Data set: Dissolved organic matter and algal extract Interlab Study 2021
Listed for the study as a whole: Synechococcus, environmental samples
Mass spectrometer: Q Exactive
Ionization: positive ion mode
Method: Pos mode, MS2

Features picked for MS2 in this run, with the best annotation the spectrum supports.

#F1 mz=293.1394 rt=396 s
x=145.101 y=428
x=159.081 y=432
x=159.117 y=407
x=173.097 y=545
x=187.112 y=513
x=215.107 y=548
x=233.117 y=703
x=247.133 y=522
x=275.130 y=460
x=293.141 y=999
Composition C16H21O5+; not identified further.
Peaks: 145.101 C11H13+; 159.081 C11H11O+; 159.117 C12H15+; 173.097 C12H13O+; 187.112 C13H15O+; 215.107 C14H15O2+; 233.117 C14H17O3+; 247.133 C15H19O3+; 275.130 C16H19O4+; 293.141 C16H21O5+ precursor

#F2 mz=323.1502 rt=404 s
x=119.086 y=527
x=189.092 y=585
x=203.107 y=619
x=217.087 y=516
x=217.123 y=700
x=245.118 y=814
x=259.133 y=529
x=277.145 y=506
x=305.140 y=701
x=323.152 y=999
C17H23O6+; most likely C17H22O6 as [M+H]+. No structure assigned.
Peaks: 119.086 C9H11+; 189.092 C12H13O2+; 203.107 C13H15O2+; 217.087 C13H13O3+; 217.123 C14H17O2+; 245.118 C15H17O3+; 259.133 C16H19O3+; 277.145 C16H21O4+; 305.140 C17H21O5+; 323.152 C17H23O6+ precursor

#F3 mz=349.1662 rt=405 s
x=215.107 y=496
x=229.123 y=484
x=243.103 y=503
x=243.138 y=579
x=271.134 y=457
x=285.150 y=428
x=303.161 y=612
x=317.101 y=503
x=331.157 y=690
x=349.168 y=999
Composition C19H25O6+; not identified further.
Peaks: 215.107 C14H15O2+; 229.123 C15H17O2+; 243.103 C15H15O3+; 243.138 C16H19O2+; 271.134 C17H19O3+; 285.150 C18H21O3+; 303.161 C18H23O4+; 331.157 C19H23O5+; 349.168 C19H25O6+ precursor

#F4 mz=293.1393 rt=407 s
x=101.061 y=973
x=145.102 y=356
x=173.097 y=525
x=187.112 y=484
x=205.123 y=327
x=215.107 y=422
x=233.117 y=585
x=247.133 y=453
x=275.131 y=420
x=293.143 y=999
No annotation.

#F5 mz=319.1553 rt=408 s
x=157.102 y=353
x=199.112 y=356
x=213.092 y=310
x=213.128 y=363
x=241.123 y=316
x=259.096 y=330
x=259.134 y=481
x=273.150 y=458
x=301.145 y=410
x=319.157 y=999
Composition C18H23O5+; not identified further.
Peaks: 157.102 C12H13+; 199.112 C14H15O+; 213.092 C14H13O2+; 213.128 C15H17O+; 241.123 C16H17O2+; 259.096 C15H15O4+; 259.134 C16H19O3+; 273.150 C17H21O3+; 301.145 C18H21O4+; 319.157 C18H23O5+ precursor

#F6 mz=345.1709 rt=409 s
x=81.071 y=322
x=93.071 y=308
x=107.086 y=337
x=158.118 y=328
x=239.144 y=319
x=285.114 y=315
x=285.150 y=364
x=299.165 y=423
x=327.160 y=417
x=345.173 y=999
Composition C20H25O5+; not identified further.
Peaks: 81.071 C6H9+; 93.071 C7H9+; 107.086 C8H11+; 239.144 C17H19O+; 285.114 C17H17O4+; 285.150 C18H21O3+; 299.165 C19H23O3+; 327.160 C20H23O4+; 345.173 C20H25O5+ precursor

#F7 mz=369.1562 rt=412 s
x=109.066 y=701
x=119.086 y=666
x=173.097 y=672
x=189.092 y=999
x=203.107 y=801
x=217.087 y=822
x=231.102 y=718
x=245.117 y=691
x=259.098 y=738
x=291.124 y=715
C18H25O8+; most likely C18H24O8 as [M+H]+. No structure assigned.
Peaks: 109.066 C7H9O+; 119.086 C9H11+; 173.097 C12H13O+; 189.092 C12H13O2+; 203.107 C13H15O2+; 217.087 C13H13O3+; 231.102 C14H15O3+; 245.117 C15H17O3+; 259.098 C15H15O4+; 291.124 C16H19O5+
Structure candidates for C18H24O8 [M+H]+, most likely first: COC1OC(=O)C2(C)C(OC(C)=O)C34CC(=O)OC3(C)CCC4(O)C12C, p=0.08; COCC1=C2C(OC(C)=O)CC3(C)OC2(CC(C)(O)CCC3=O)OC1=O (in silico), p=0.05; not listed, p=0.87

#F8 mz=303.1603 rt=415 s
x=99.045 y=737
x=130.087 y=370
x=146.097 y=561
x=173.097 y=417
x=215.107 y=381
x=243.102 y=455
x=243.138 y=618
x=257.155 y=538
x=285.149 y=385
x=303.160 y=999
Composition C18H23O4+; not identified further.
Peaks: 99.045 C5H7O2+; 173.097 C12H13O+; 215.107 C14H15O2+; 243.102 C15H15O3+; 243.138 C16H19O2+; 257.155 C17H21O2+; 285.149 C18H21O3+; 303.160 C18H23O4+ precursor
